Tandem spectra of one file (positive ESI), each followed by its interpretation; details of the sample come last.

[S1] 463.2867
69.0701:160[C5H9+] 81.0699:266[C6H9+] 93.0698:145[C7H9+] 95.0854:314[C7H11+] 105.0698:184[C8H9+] 107.0854:232[C8H11+] 109.1010:206[C8H13+] 119.0854:177[C9H11+] 133.1009:187[C10H13+] 145.1010:242[C11H13+] 147.1166:260[C11H15+] 159.1167:273[C12H15+] 161.1322:150[C12H17+] 173.1323:139[C13H17+] 199.1477:140[C15H19+] 213.1634:265[C16H21+] 227.1792:154[C17H23+] 241.1949:154[C18H25+] 255.2103:185[C19H27+] 365.3197:370[C27H41+] 383.3305:327[C27H43O+] 463.2871:999[precursor]
Annotation?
C27H43O4S+; most likely C27H46O6S as [M+H-2H2O]+. No structure assigned. Likely class: Steroids and steroid derivatives. Confidence 0.90. It comes off at 5.2 min.

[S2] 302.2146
55.0546:66[C4H7+] 67.0545:168[C5H7+] 69.0701:164[C5H9+] 81.0699:440[C6H9+] 83.0855:199[C6H11+] 91.0541:67[C7H7+] 93.0697:95[C7H9+] 95.0854:493[C7H11+] 97.1011:138[C7H13+] 107.0854:133[C8H11+] 109.1010:411[C8H13+] 119.0854:136[C9H11+] 121.1010:71 123.1166:160[C9H15+] 133.1010:221[C10H13+] 137.0959:71[C9H13O+] 147.1165:103[C11H15+] 163.1478:98[C12H19+] 165.1636:999[C12H21+] 189.1635:626[C14H21+] 207.1741:330[C14H23O+] 285.1879:146[C16H29O2S+]
Best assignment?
Ion formula probably C16H32NO2S+. Confidence 0.81. It comes off at 5.2 min.

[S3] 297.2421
55.0548:52 57.0703:96 67.0545:82 69.0701:73 79.0542:47[C6H7+] 81.0699:111[C6H9+] 83.0855:76[C6H11+] 85.1012:105[C6H13+] 93.0698:65[C7H9+] 95.0854:107[C7H11+] 107.0853:76[C8H11+] 109.1010:166[C8H13+] 111.0439:70 121.1011:56 133.0647:84 135.1166:46[C10H15+] 137.0959:410[C9H13O+] 153.0909:169[C9H13O2+] 179.1429:45[C12H19O+] 195.1376:145[C12H19O2+] 279.2315:999[C18H31O2+] 297.2422:671[precursor]
What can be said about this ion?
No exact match. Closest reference: FA 18:2 ([M+H-H2O]+ 263.2369), shifted by +34.0055 (+H2O2). Ion formula C18H33O3+. The formula is firmer than the structure. It comes off at 5.2 min.

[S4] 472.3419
81.0700:169[C6H9+] 93.0697:162[C7H9+] 95.0854:147[C7H11+] 97.1011:169 107.0852:183[C8H11+] 109.1012:228[C8H13+] 133.1009:172[C10H13+] 145.1010:447[C11H13+] 147.1166:196[C11H15+] 157.1010:158[C12H13+] 159.1165:308[C12H15+] 171.1164:251[C13H15+] 173.1323:176[C13H17+] 199.1472:156[C15H19+] 213.1626:240 227.1794:237[C17H23+] 241.1945:224[C18H25+] 253.1950:390[C19H25+] 281.2267:152[C21H29+] 379.2988:642[C27H39O+] 454.3318:999[C29H44NO3+] 472.3385:205[precursor]
Identity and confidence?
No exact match. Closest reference: glycocholic acid, CC(CCC(=O)NCC(=O)O)C1CCC2C3C(O)CC4CC(O)CCC4(C)C3CC(O)C12C ([M+H-2H2O]+ 430.2952), shifted by +42.0470 (+C3H6). That gives C29H46NO4+. The scaffold is a hypothesis. It comes off at 5.2 min.

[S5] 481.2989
81.0699:480[C6H9+] 83.0856:199[C6H11+] 95.0854:468[C7H11+] 107.0854:308[C8H11+] 109.1011:455[C8H13+] 119.0853:236[C9H11+] 121.1010:256 133.1008:225[C10H13+] 135.1167:263[C10H15+] 145.1009:284[C11H13+] 147.1166:314[C11H15+] 149.1323:245[C11H17+] 159.1167:246[C12H15+] 161.1321:303[C12H17+] 201.1634:226[C15H21+] 203.1792:205[C15H23+] 213.1635:232[C16H21+] 215.1793:376[C16H23+] 365.3199:521 383.3305:963[C27H43O+] 401.3410:534[C27H45O2+] 463.2870:999[C27H43O4S+]
Identity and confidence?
C27H45O5S+; most likely C27H48O7S as [M+H-2H2O]+. No structure assigned. Likely class: Steroids and steroid derivatives. Confidence 0.93. It comes off at 5.1 min.
Ranked candidates for C27H48O7S [M+H-2H2O]+: CC(CCCC(C)C1CCC2C3C(O)CC4CC(O)CCC4(C)C3CC(O)C12C)COS(=O)(=O)O (in silico), p=0.10; other, p=0.90

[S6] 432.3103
76.0395:472[C2H6NO2+] 81.0699:142[C6H9+] 95.0854:128[C7H11+] 107.0854:137[C8H11+] 119.0853:92[C9H11+] 121.1011:146 133.1012:122[C10H13+] 135.1166:171[C10H15+] 147.1167:143[C11H15+] 149.1323:164[C11H17+] 158.0810:285[C7H12NO3+] 159.1169:109[C12H15+] 161.1322:186[C12H17+] 163.1118:91[C11H15O+] 175.1478:212[C13H19+] 177.1272:122[C12H17O+] 189.1634:125[C14H21+] 201.1635:195[C15H21+] 215.1792:190[C16H23+] 321.2574:270[C24H33+] 339.2680:382[C24H35O+] 414.3002:999[C26H40NO3+]
Best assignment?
C26H43NO5, seen as [M+H-H2O]+. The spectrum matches Glycoursodeoxycholic acid, CC(CCC(=O)NCC(=O)O)C1CCC2C3C(O)CC4CC(O)CCC4(C)C3CCC12C (MSI level 2). Regioisomers cannot be ruled out by MS2. Compound class: Steroids and steroid derivatives. It comes off at 5.1 min.

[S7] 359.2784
67.0546:427[C5H7+] 69.0701:169[C5H9+] 81.0699:740[C6H9+] 83.0856:199[C6H11+] 93.0698:622[C7H9+] 95.0854:874[C7H11+] 97.1012:190[C7H13+] 105.0698:161[C8H9+] 107.0853:564[C8H11+] 109.1011:519[C8H13+] 119.0852:252[C9H11+] 121.1011:999 123.1165:198[C9H15+] 125.0960:158[C8H13O+] 133.1012:260[C10H13+] 135.1166:883[C10H15+] 145.1009:189[C11H13+] 147.1170:233[C11H15+] 149.1320:369[C11H17+] 161.1320:201[C12H17+] 163.1477:191[C12H19+] 277.2162:366[C18H29O2+]
What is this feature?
C20H39O5+; most likely C20H38O5 as [M+H]+. No structure assigned. Confidence 0.98. It comes off at 5.2 min.

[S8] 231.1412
55.0547:305[C4H7+] 57.0703:87[C4H9+] 61.0110:122[C2H5S+] 67.0546:131[C5H7+] 69.0701:363[C5H9+] 79.0544:64[C6H7+] 81.0699:303[C6H9+] 83.0856:796[C6H11+] 93.0698:140[C7H9+] 95.0854:96[C7H11+] 97.0648:73[C6H9O+] 97.1011:322[C7H13+] 105.0698:60[C8H9+] 107.0855:148[C8H11+] 119.0854:76[C9H11+] 121.1011:166 123.1167:108[C9H15+] 135.1168:52[C10H15+] 147.1168:136[C11H15+] 149.1324:177[C11H17+] 203.1460:140[C11H23OS+] 231.1411:999[precursor]
Best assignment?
Composition C12H23O2S+; not identified further. Confidence 1.00. It comes off at 5.2 min.

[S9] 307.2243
67.0545:252[C5H7+] 69.0703:48[C5H9+] 81.0700:428[C6H9+] 83.0856:58[C6H11+] 93.0700:91[C7H9+] 95.0855:475[C7H11+] 107.0855:78[C8H11+] 109.1011:235[C8H13+] 121.1011:74 123.1167:125[C9H15+] 131.0851:47[C10H11+] 133.1010:47[C10H13+] 135.1168:61[C10H15+] 137.1321:80[C10H17+] 145.1013:51[C11H13+] 149.1323:55[C11H17+] 159.1172:51[C12H15+] 173.1320:49 187.1486:44[C14H19+] 243.2102:72 261.2208:64 307.2242:999[precursor]
What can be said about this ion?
Composition C17H32NaO3+; not identified further. Another ion of the same compound would help confirm this. Confidence 0.91. It comes off at 5.2 min.

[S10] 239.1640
67.0545:183[C5H7+] 69.0701:157[C5H9+] 81.0335:999[C5H5O+] 81.0699:314[C6H9+] 83.0491:172[C5H7O+] 83.0855:551[C6H11+] 91.0541:232[C7H7+] 93.0698:197[C7H9+] 95.0490:500[C6H7O+] 95.0854:242[C7H11+] 105.0697:195[C8H9+] 109.0647:315[C7H9O+] 111.0804:245[C7H11O+] 119.0852:272[C9H11+] 131.0858:208[C10H11+] 133.1010:215[C10H13+] 147.1165:259[C11H15+] 157.1011:362[C12H13+] 175.1114:290[C12H15O+] 193.1222:892 221.1536:324[C14H21O2+] 239.1633:218[precursor]
What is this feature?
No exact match. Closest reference: FA 18:3;O ([M+H]+ 295.2268), shifted by -56.0626 (-C4H8). That gives C14H22O3 ([M+H]+). The link is tentative. It comes off at 5.3 min.

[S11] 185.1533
55.0547:219[C4H7+] 57.0339:36[C3H5O+] 57.0702:52[C4H9+] 67.0545:92[C5H7+] 69.0337:46[C4H5O+] 69.0701:999[C5H9+] 73.0650:25[C4H9O+] 79.0543:126[C6H7+] 81.0699:460[C6H9+] 83.0491:136[C5H7O+] 87.0439:33[C4H7O2+] 93.0698:368[C7H9+] 95.0854:247[C7H11+] 97.0647:252[C6H9O+] 97.1011:550[C7H13+] 101.0595:73[C5H9O2+] 111.1167:313[C8H15+] 121.1010:570 139.1115:938[C9H15O+] 143.0853:22 157.1008:25 185.1532:77[precursor]
Best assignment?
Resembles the [M+H]+ spectrum of Allyl hexanoate (C=CCOC(=O)CCCCC, m/z 157.1223); the precursor differs by +C2H4. So [M+H]+ of C11H20O2. It comes off at 5.0 min.

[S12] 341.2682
67.0545:440[C5H7+] 69.0701:231[C5H9+] 79.0544:255[C6H7+] 81.0700:568[C6H9+] 83.0856:154[C6H11+] 85.0649:187[C5H9O+] 93.0698:517[C7H9+] 95.0855:562[C7H11+] 97.1011:212[C7H13+] 107.0854:462[C8H11+] 109.1012:344[C8H13+] 119.0857:153[C9H11+] 121.1011:999 125.0959:195[C8H13O+] 133.1010:227[C10H13+] 135.1167:714[C10H15+] 139.1117:199[C9H15O+] 147.1167:172[C11H15+] 149.1323:205[C11H17+] 259.2054:366[C18H27O+] 277.2159:742[C18H29O2+] 295.2267:168[C18H31O3+]
Best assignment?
Composition C20H37O4+; not identified further. Likely class: Fatty Acyls. Possibly formed in the source. Confidence 1.00. It comes off at 5.2 min.

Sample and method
Source given for the study: environmental samples
Acquired on: Q Exactive
Study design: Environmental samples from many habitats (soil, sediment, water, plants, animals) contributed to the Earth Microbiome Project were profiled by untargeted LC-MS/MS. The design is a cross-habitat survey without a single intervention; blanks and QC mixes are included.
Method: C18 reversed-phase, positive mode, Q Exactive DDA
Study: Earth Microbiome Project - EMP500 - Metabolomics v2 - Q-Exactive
